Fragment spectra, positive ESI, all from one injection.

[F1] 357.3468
{m/z 57.0701 (I=2), m/z 81.0698 (I=2), m/z 83.0854 (I=2), m/z 95.0853 (I=2), m/z 97.1010 (I=1), m/z 109.1010 (I=1), m/z 269.2471 (I=4), m/z 296.2942 (I=100) (C19H38NO+ (C2H7NO lost)), m/z 297.2976 (I=14), m/z 357.3467 (I=15) (precursor)}
Annotation: Ion C21H45N2O2+, likely [M+H]+ of C21H44N2O2; structure open. Estimated probability 0.90. Observed at 6.6 min.
Ranked candidates for C21H44N2O2 [M+H]+: 3-(hexadecanoylamino)-N,N-dimethylpropan-1-amine oxide, CCCCCCCCCCCCCCCC(=O)NCCC[N+](C)(C)[O-]: 0.43 | N-[3-(2-hydroxyethylamino)propyl]hexadecanamide, CCCCCCCCCCCCCCCC(=O)NCCCNCCO: 0.03 | not listed: 0.54

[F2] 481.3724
{m/z 57.0337 (I=2) (C3H5O+), m/z 57.0701 (I=14) (C4H9+), m/z 59.0493 (I=100) (C3H7O+), m/z 71.0855 (I=2), m/z 81.0697 (I=2), m/z 89.0596 (I=5), m/z 95.0854 (I=3), m/z 97.1011 (I=2) (C7H13+), m/z 100.0755 (I=2), m/z 101.0961 (I=2) (C6H13O+), m/z 103.0392 (I=2), m/z 104.1068 (I=2), m/z 109.1012 (I=2), m/z 115.1116 (I=12) (C7H15O+), m/z 117.0908 (I=9) (C6H13O2+), m/z 133.0859 (I=3), m/z 173.1534 (I=14) (C10H21O2+), m/z 399.3063 (I=2)}
Annotation: Level 3: related to the [M+H]+ ion of PPG (8), CC(O)COC(C)COC(C)COC(C)COC(C)COC(C)COC(C)COC(C)CO, with +CH2 -O (-1.9793 Da). Formula C25H52O8, [M+H]+. The scaffold is a hypothesis. Observed at 6.6 min.

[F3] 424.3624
{m/z 57.0701 (I=29) (C4H9+), m/z 69.0699 (I=3), m/z 71.0855 (I=26) (C5H11+), m/z 73.0647 (I=5) (C4H9O+), m/z 85.1011 (I=19) (C6H13+), m/z 89.0596 (I=100), m/z 97.1011 (I=4) (C7H13+), m/z 99.1167 (I=4), m/z 107.0702 (I=3), m/z 130.0861 (I=6), m/z 133.0857 (I=50), m/z 151.0963 (I=4), m/z 177.1119 (I=11), m/z 239.1485 (I=19) (C10H23O6+), m/z 257.2470 (I=5), m/z 322.3098 (I=38) (C21H40NO+), m/z 407.3361 (I=33) (C22H47O6+ (NH3 lost)), m/z 408.3392 (I=5)}
Annotation: Composition C22H50NO6+; not identified further. Class: Organooxygen compounds. Estimated probability 1.00. Observed at 6.6 min.

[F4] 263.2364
{m/z 67.0542 (I=26) (C5H7+), m/z 81.0698 (I=51) (C6H9+), m/z 93.0698 (I=24) (C7H9+), m/z 95.0854 (I=58) (C7H11+), m/z 105.0698 (I=16) (C8H9+), m/z 107.0854 (I=26) (C8H11+), m/z 109.1011 (I=47) (C8H13+), m/z 119.0854 (I=19) (C9H11+), m/z 121.1009 (I=20) (C9H13+), m/z 123.1166 (I=24) (C9H15+), m/z 133.1009 (I=24) (C10H13+), m/z 135.1166 (I=21) (C10H15+), m/z 137.0959 (I=19) (C9H13O+), m/z 147.1167 (I=19) (C11H15+), m/z 149.1321 (I=16) (C11H17+), m/z 161.1321 (I=38) (C12H17+), m/z 245.2259 (I=49) (C18H29+ (H2O lost)), m/z 263.2366 (I=100) (precursor)}
Annotation: Composition C18H31O+; not identified further. Class: Fatty Acyls. Estimated probability 1.00. Observed at 6.7 min.

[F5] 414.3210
{m/z 57.0701 (I=43) (C4H9+), m/z 71.0855 (I=58) (C5H11+), m/z 81.0698 (I=46) (C6H9+), m/z 83.0854 (I=29) (C6H11+), m/z 85.1011 (I=31) (C6H13+), m/z 89.0596 (I=91), m/z 95.0854 (I=45) (C7H11+), m/z 97.1011 (I=41) (C7H13+), m/z 109.1010 (I=40) (C8H13+), m/z 121.0646 (I=52) (C8H9O+), m/z 125.0959 (I=34) (C8H13O+), m/z 133.0858 (I=40), m/z 149.0959 (I=72) (C10H13O+), m/z 165.0906 (I=38) (C10H13O2+), m/z 189.1119 (I=29) (C9H17O4+), m/z 271.1535 (I=100) (C14H23O5+), m/z 372.3097 (I=32) (C21H42NO4+ (C2H2O lost)), m/z 414.3210 (I=85) (precursor)}
Annotation: Composition C23H44NO5+; not identified further. Estimated probability 0.90. Observed at 7.1 min.

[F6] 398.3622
{m/z 55.0551 (I=5) (C4H7+), m/z 57.0707 (I=8) (C4H9+), m/z 67.0549 (I=4) (C5H7+), m/z 69.0705 (I=6) (C5H9+), m/z 71.0862 (I=5) (C5H11+), m/z 81.0698 (I=7) (C6H9+), m/z 83.0854 (I=8) (C6H11+), m/z 89.0595 (I=5), m/z 95.0854 (I=7) (C7H11+), m/z 97.1010 (I=6) (C7H13+), m/z 101.0596 (I=4), m/z 109.1010 (I=8) (C8H13+), m/z 121.0646 (I=3), m/z 199.0728 (I=7), m/z 299.1615 (I=4), m/z 309.2783 (I=100) (C20H37O2+ (C4H11NO lost)), m/z 310.2816 (I=14), m/z 398.3612 (I=41) (precursor)}
Annotation: Composition C24H48NO3+; not identified further. Class: Fatty Acyls. Estimated probability 1.00. Observed at 7.2 min.
Ranked candidates for C24H48NO3 [M]+: CCCCCCCCC=CCCCCCCCC(=O)OCC[N+](C)(C)CCO: 0.46 | not listed: 0.54

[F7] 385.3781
{m/z 324.3253 (I=100) (C21H42NO+ (C2H7NO lost)), m/z 325.3286 (I=13), m/z 385.3775 (I=16) (precursor)}
Annotation: Ion C23H49N2O2+, likely [M+H]+ of C23H48N2O2; structure open. Estimated probability 0.93. Observed at 7.2 min.
Ranked candidates for C23H48N2O2 [M+H]+: N,N-dimethyl-3-(octadecanoylamino)propan-1-amine oxide, CCCCCCCCCCCCCCCCCC(=O)NCCC[N+](C)(C)[O-]: 0.21 | not listed: 0.79

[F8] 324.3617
{m/z 55.0545 (I=2), m/z 57.0701 (I=2), m/z 58.0653 (I=6) (C3H8N+), m/z 62.0601 (I=1), m/z 69.0698 (I=2), m/z 71.0855 (I=1), m/z 83.0854 (I=4) (C6H11+), m/z 84.0806 (I=8) (C5H10N+), m/z 85.1010 (I=1), m/z 95.0854 (I=1), m/z 97.1010 (I=2), m/z 182.1901 (I=2) (C12H24N+), m/z 183.1976 (I=1), m/z 184.2057 (I=52) (C12H26N+), m/z 185.2091 (I=4), m/z 186.2213 (I=3) (C12H28N+), m/z 210.2211 (I=1), m/z 324.3614 (I=100) (precursor)}
Annotation: Composition C22H46N+; not identified further. Estimated probability 1.00. Observed at 7.3 min.

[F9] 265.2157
{m/z 69.0699 (I=25) (C5H9+), m/z 81.0698 (I=61) (C6H9+), m/z 95.0854 (I=100) (C7H11+), m/z 107.0853 (I=34) (C8H11+), m/z 109.1010 (I=82) (C8H13+), m/z 121.1010 (I=36) (C9H13+), m/z 123.1166 (I=65) (C9H15+), m/z 135.1166 (I=25) (C10H15+), m/z 137.1323 (I=41) (C10H17+), m/z 149.1323 (I=20) (C11H17+), m/z 167.1064 (I=21) (C10H15O2+ (C7H14 lost)), m/z 181.1220 (I=25) (C11H17O2+ (C6H12 lost)), m/z 195.1377 (I=33) (C12H19O2+ (C5H10 lost)), m/z 205.1947 (I=33) (C15H25+ (C2H4O2 lost)), m/z 209.1532 (I=30) (C13H21O2+ (C4H8 lost)), m/z 229.1947 (I=39) (C17H25+ (2 H2O lost)), m/z 247.2052 (I=47) (C17H27O+ (H2O lost)), m/z 265.2166 (I=91) (precursor)}
Annotation: Composition C17H29O2+; not identified further. Estimated probability 1.00. Observed at 7.3 min.

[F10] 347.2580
{m/z 57.0701 (I=29) (C4H9+), m/z 71.0855 (I=23) (C5H11+), m/z 81.0697 (I=32) (C6H9+), m/z 89.0596 (I=81), m/z 93.0698 (I=24) (C7H9+), m/z 95.0854 (I=39) (C7H11+), m/z 107.0853 (I=24) (C8H11+), m/z 109.1011 (I=100) (C8H13+), m/z 121.1009 (I=25) (C9H13+), m/z 133.1008 (I=23) (C10H13+), m/z 137.0960 (I=44) (C9H13O+), m/z 147.1166 (I=27) (C11H15+), m/z 151.0967 (I=27), m/z 151.1119 (I=33) (C10H15O+), m/z 159.1166 (I=37) (C12H15+), m/z 241.2156 (I=24) (C15H29O2+), m/z 329.2466 (I=57) (C22H33O2+ (H2O lost)), m/z 347.2571 (I=70) (precursor)}
Annotation: Composition C22H35O3+; not identified further. Estimated probability 0.96. Observed at 7.4 min.

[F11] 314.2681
{m/z 57.0701 (I=7), m/z 58.0653 (I=15), m/z 62.0602 (I=10), m/z 69.0699 (I=2), m/z 71.0855 (I=6), m/z 76.0756 (I=14), m/z 81.0698 (I=4) (C6H9+), m/z 83.0853 (I=3) (C6H11+), m/z 85.1011 (I=4) (C6H13+), m/z 90.0548 (I=100) (C3H8NO2+), m/z 95.0854 (I=6) (C7H11+), m/z 105.0333 (I=8), m/z 109.1009 (I=4) (C8H13+), m/z 132.1017 (I=47) (C6H14NO2+), m/z 149.0594 (I=60), m/z 254.2112 (I=7) (C15H28NO2+ (C3H8O lost)), m/z 272.2216 (I=6) (C15H30NO3+ (C3H6 lost)), m/z 296.2947 (I=3)}
Annotation: [M+H]+ of C18H35NO3; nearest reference CCCCCCCCCCCCCCC(=O)NC(C)C(=O)O, or a close isomer. Branching and double-bond position are not determined by this spectrum. Observed at 7.7 min.

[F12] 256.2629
{m/z 55.0544 (I=1) (C4H7+), m/z 57.0701 (I=7) (C4H9+), m/z 67.0540 (I=1) (C5H7+), m/z 69.0698 (I=2) (C5H9+), m/z 71.0855 (I=4) (C5H11+), m/z 73.0283 (I=1), m/z 74.0599 (I=2) (C3H8NO+), m/z 81.0698 (I=2) (C6H9+), m/z 83.0854 (I=2) (C6H11+), m/z 85.1010 (I=2) (C6H13+), m/z 88.0756 (I=8) (C4H10NO+), m/z 89.0594 (I=1), m/z 95.0854 (I=2) (C7H11+), m/z 97.1010 (I=1) (C7H13+), m/z 102.0912 (I=5) (C5H12NO+), m/z 109.1011 (I=1), m/z 116.1067 (I=2) (C6H14NO+), m/z 256.2625 (I=100) (precursor)}
Annotation: [M+H]+ of Palmitamide (C16H33NO); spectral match. CCCCCCCCCCCCCCCC(N)=O Chain, branch and double-bond positions are not determined. Compound class: Lipids and lipid-like molecules / Fatty Acyls. Observed at 7.7 min.

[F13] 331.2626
{m/z 57.0701 (I=44) (C4H9+), m/z 71.0855 (I=31) (C5H11+), m/z 81.0698 (I=62) (C6H9+), m/z 85.0647 (I=36) (C5H9O+), m/z 93.0698 (I=54) (C7H9+), m/z 95.0854 (I=83) (C7H11+), m/z 105.0697 (I=38) (C8H9+), m/z 107.0854 (I=52) (C8H11+), m/z 109.1011 (I=81) (C8H13+), m/z 119.0853 (I=35) (C9H11+), m/z 121.1011 (I=36) (C9H13+), m/z 125.0958 (I=32) (C8H13O+), m/z 137.0957 (I=35) (C9H13O+), m/z 147.1167 (I=41) (C11H15+), m/z 149.0595 (I=54) (C9H9O2+), m/z 149.1323 (I=46) (C11H17+), m/z 161.1323 (I=64) (C12H17+), m/z 331.2626 (I=100) (precursor)}
Annotation: Ion C22H35O2+, likely [M+H]+ of C22H34O2; structure open. Estimated probability 0.84. Observed at 8.0 min.
Ranked candidates for C22H34O2 [M+H]+: C=C1CCC2C3CCC4CC(OC(C)=O)CCC4(C)C3CCC12C: 0.39 | C=CC1CCC2C3CCC4CC(OC=O)CCC4(C)C3CCC12C: 0.10 | CC(=O)OC1CCC2(C)C(CCC3C4=C(CCC32)C(C)(C)CC4)C1: 0.05 | C#CC(O)C1CCC2C3CCC4CC(O)CCC4(C)C3CCC12C: 0.03 | not listed: 0.43

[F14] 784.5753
{m/z 67.0543 (I=1), m/z 69.0699 (I=3), m/z 81.0698 (I=2), m/z 83.0854 (I=2), m/z 87.0439 (I=3), m/z 89.0596 (I=22) (C4H9O2+), m/z 95.0854 (I=2), m/z 97.1011 (I=2), m/z 109.1011 (I=1), m/z 121.1010 (I=1), m/z 130.0860 (I=2), m/z 133.0857 (I=15) (C6H13O3+), m/z 177.1119 (I=4) (C8H17O4+), m/z 309.2782 (I=100) (C20H37O2+), m/z 310.2816 (I=12), m/z 353.3043 (I=2), m/z 784.5818 (I=1) (precursor)}
Annotation: Ion C40H82NO13+, likely [M+NH4]+ of C40H78O13; structure open. Estimated probability 0.98. Observed at 8.4 min.
Ranked candidates for C40H78O13 [M+NH4]+: CCCCCCCCC=CCCCCCCCC(=O)OCCOCCOCCOCCOCCOCCOCCOCCOCCOCCOCCO (in silico): 0.20 | not listed: 0.80

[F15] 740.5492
{m/z 59.0493 (I=2), m/z 67.0543 (I=1), m/z 69.0699 (I=2), m/z 81.0698 (I=2), m/z 83.0854 (I=2), m/z 87.0439 (I=2), m/z 89.0595 (I=19) (C4H9O2+), m/z 95.0854 (I=2), m/z 97.1010 (I=2), m/z 109.1009 (I=1), m/z 121.1010 (I=1), m/z 130.0861 (I=1), m/z 133.0857 (I=12) (C6H13O3+), m/z 177.1118 (I=4) (C8H17O4+), m/z 309.2781 (I=100) (C20H37O2+), m/z 310.2815 (I=12), m/z 353.3043 (I=2), m/z 740.5574 (I=1) (precursor)}
Annotation: Ion C38H78NO12+, likely [M+NH4]+ of C38H74O12; structure open. Class: Fatty Acyls. Estimated probability 1.00. Observed at 8.4 min.
Ranked candidates for C38H74O12 [M+NH4]+: CCCCCCCCC=CCCCCCCCC(=O)OCCOCCOCCOCCOCCOCCOCCOCCOCCOCCO (in silico): 0.22 | not listed: 0.78

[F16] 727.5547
{m/z 57.0701 (I=25) (C4H9+), m/z 59.0493 (I=6) (C3H7O+), m/z 69.0699 (I=4), m/z 71.0855 (I=28) (C5H11+), m/z 73.0647 (I=9) (C4H9O+), m/z 83.0854 (I=6) (C6H11+), m/z 85.1010 (I=20) (C6H13+), m/z 87.0439 (I=12) (C4H7O2+), m/z 89.0595 (I=100) (C4H9O2+), m/z 97.1010 (I=6) (C7H13+), m/z 117.0908 (I=8) (C6H13O2+), m/z 130.0860 (I=10), m/z 131.0700 (I=4), m/z 133.0857 (I=52) (C6H13O3+), m/z 177.1119 (I=15) (C8H17O4+), m/z 199.1688 (I=9) (C12H23O2+), m/z 297.2780 (I=4), m/z 647.4717 (I=4) (C35H67O10+ (C3H12O2 lost))}
Annotation: Ion C38H79O12+, likely [M+H]+ of C38H78O12; structure open. Class: Organooxygen compounds. Estimated probability 0.97. Observed at 8.6 min.
Ranked candidates for C38H78O12 [M+H]+: CCCCCCCCCCCCCCCCOCCOCCOCCOCCOCCOCCOCCOCCOCCOCCOCCO: 0.50 | not listed: 0.50

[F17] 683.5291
{m/z 57.0701 (I=25) (C4H9+), m/z 59.0493 (I=7) (C3H7O+), m/z 69.0699 (I=4) (C5H9+), m/z 71.0855 (I=28) (C5H11+), m/z 73.0647 (I=9) (C4H9O+), m/z 83.0854 (I=6) (C6H11+), m/z 85.1010 (I=19) (C6H13+), m/z 87.0439 (I=10) (C4H7O2+), m/z 89.0595 (I=100) (C4H9O2+), m/z 97.1011 (I=8) (C7H13+), m/z 111.1168 (I=4) (C8H15+), m/z 117.0908 (I=8) (C6H13O2+), m/z 130.0862 (I=9), m/z 133.0857 (I=51) (C6H13O3+), m/z 177.1118 (I=16) (C8H17O4+), m/z 199.1691 (I=10) (C12H23O2+), m/z 297.2782 (I=5) (C19H37O2+), m/z 603.4445 (I=5) (C33H63O9+ (C3H12O2 lost))}
Annotation: Ion C36H75O11+, likely [M+H]+ of C36H74O11; structure open. Class: Organooxygen compounds. Estimated probability 0.94. Observed at 8.7 min.
Ranked candidates for C36H74O11 [M+H]+: CCCCCCCCCCCCCCCCOCCOCCOCCOCCOCCOCCOCCOCCOCCOCCO: 0.49 | CCCCCCCCCCCCCCOCC(C)OCC(C)OCCOCCOCCOCCOCCOCCOCCOCCO (in silico): 0.03 | not listed: 0.48

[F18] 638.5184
{m/z 57.0701 (I=14) (C4H9+), m/z 69.0699 (I=17) (C5H9+), m/z 71.0855 (I=10) (C5H11+), m/z 81.0698 (I=9) (C6H9+), m/z 83.0854 (I=21) (C6H11+), m/z 87.0439 (I=9) (C4H7O2+), m/z 89.0596 (I=100), m/z 95.0854 (I=11) (C7H11+), m/z 97.1010 (I=24) (C7H13+), m/z 109.1011 (I=7) (C8H13+), m/z 111.1167 (I=12) (C8H15+), m/z 117.0909 (I=7) (C6H13O2+), m/z 130.0861 (I=8), m/z 133.0858 (I=66), m/z 177.1118 (I=24), m/z 283.2628 (I=13) (C18H35O2+), m/z 311.2938 (I=17) (C20H39O2+), m/z 621.4927 (I=10) (C34H69O9+ (NH3 lost))}
Annotation: Composition C34H72NO9+; not identified further. Class: Organooxygen compounds. Estimated probability 0.98. Observed at 8.9 min.

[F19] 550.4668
{m/z 55.0545 (I=6) (C4H7+), m/z 57.0701 (I=12) (C4H9+), m/z 69.0699 (I=17) (C5H9+), m/z 71.0855 (I=10) (C5H11+), m/z 81.0698 (I=8) (C6H9+), m/z 83.0854 (I=20) (C6H11+), m/z 85.1010 (I=6) (C6H13+), m/z 89.0595 (I=100), m/z 95.0854 (I=10) (C7H11+), m/z 97.1011 (I=23) (C7H13+), m/z 109.1011 (I=6) (C8H13+), m/z 111.1167 (I=13) (C8H15+), m/z 125.1323 (I=5) (C9H17+), m/z 130.0861 (I=8), m/z 133.0857 (I=57), m/z 177.1118 (I=20), m/z 283.1747 (I=17) (C12H27O7+), m/z 533.4404 (I=19) (C30H61O7+ (NH3 lost))}
Annotation: Composition C30H64NO7+; not identified further. Class: Organooxygen compounds. Estimated probability 0.95. Observed at 8.9 min.

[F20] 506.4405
{m/z 55.0544 (I=6) (C4H7+), m/z 57.0701 (I=14) (C4H9+), m/z 69.0698 (I=18) (C5H9+), m/z 71.0854 (I=12) (C5H11+), m/z 81.0697 (I=8) (C6H9+), m/z 83.0854 (I=21) (C6H11+), m/z 85.1010 (I=7) (C6H13+), m/z 89.0595 (I=100), m/z 95.0854 (I=10) (C7H11+), m/z 97.1010 (I=23) (C7H13+), m/z 109.1010 (I=6) (C8H13+), m/z 111.1166 (I=13) (C8H15+), m/z 130.0860 (I=8), m/z 133.0857 (I=61), m/z 151.0962 (I=5) (C6H15O4+), m/z 177.1118 (I=13), m/z 239.1485 (I=24) (C10H23O6+), m/z 489.4139 (I=28) (C28H57O6+ (NH3 lost))}
Annotation: Composition C28H60NO6+; not identified further. Class: Organooxygen compounds. Estimated probability 1.00. Observed at 8.9 min.

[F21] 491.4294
{m/z 57.0701 (I=27) (C4H9+), m/z 69.0699 (I=4), m/z 71.0855 (I=28) (C5H11+), m/z 73.0647 (I=5) (C4H9O+), m/z 83.0854 (I=4), m/z 85.1011 (I=21) (C6H13+), m/z 89.0595 (I=100), m/z 97.1011 (I=6) (C7H13+), m/z 111.1167 (I=3), m/z 130.0861 (I=10), m/z 133.0857 (I=47), m/z 151.0961 (I=4) (C6H15O4+), m/z 177.1119 (I=9), m/z 195.1224 (I=4) (C8H19O5+), m/z 235.1301 (I=3), m/z 239.1485 (I=12) (C10H23O6+), m/z 447.4037 (I=3), m/z 491.4314 (I=4) (precursor)}
Annotation: Ion C28H59O6+, likely [M+H]+ of C28H58O6; structure open. Class: Organooxygen compounds. Estimated probability 0.97. Observed at 9.4 min.
Ranked candidates for C28H58O6 [M+H]+: 2-[2-[2-[2-(2-octadecoxyethoxy)ethoxy]ethoxy]ethoxy]ethanol, CCCCCCCCCCCCCCCCCCOCCOCCOCCOCCOCCO: 0.30 | CCCCCCC(C)CCCCCCCCCCOCCOCCOCCOCCOCCO (in silico): 0.03 | not listed: 0.67

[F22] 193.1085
{m/z 58.0653 (I=22) (C3H8N+), m/z 59.0605 (I=20) (C2H7N2+), m/z 109.0760 (I=26) (C6H9N2+ (C3H4N2O lost)), m/z 110.0712 (I=33) (C5H8N3+ (C4H5NO lost)), m/z 111.0914 (I=25) (C6H11N2+ (C3H2N2O lost)), m/z 125.0820 (I=32) (C5H9N4+ (C4H4O lost)), m/z 133.0647 (I=30), m/z 135.0440 (I=48), m/z 135.0913 (I=20) (C8H11N2+ (CH2N2O lost)), m/z 135.1165 (I=26), m/z 149.0818 (I=69) (C7H9N4+ (C2H4O lost)), m/z 150.1021 (I=40) (C8H12N3+ (HNCO lost)), m/z 151.0976 (I=80) (C7H11N4+ (C2H2O lost)), m/z 152.0816 (I=55) (C7H10N3O+ (C2H3N lost)), m/z 152.1173 (I=23), m/z 165.0979 (I=46), m/z 176.0814 (I=49) (C9H10N3O+ (NH3 lost)), m/z 193.1085 (I=100) (precursor)}
Annotation: Ion formula probably C9H13N4O+. Another ion of the same compound would help confirm this. Estimated probability 0.78. Observed at 12.1 min.

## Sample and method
Source given for the study: built environment
Mass spectrometer: Q Exactive
Preparation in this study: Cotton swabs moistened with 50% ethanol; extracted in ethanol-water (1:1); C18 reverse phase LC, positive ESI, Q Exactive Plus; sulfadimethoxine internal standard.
Setting: teaching building
Surface location: building_door_handle
Extract: 50% ethanol
Method: C18 positive ESI Q Exactive Plus
Material: metal surface swab
Data set: Environmental metabolome of science and office buildings
Accession: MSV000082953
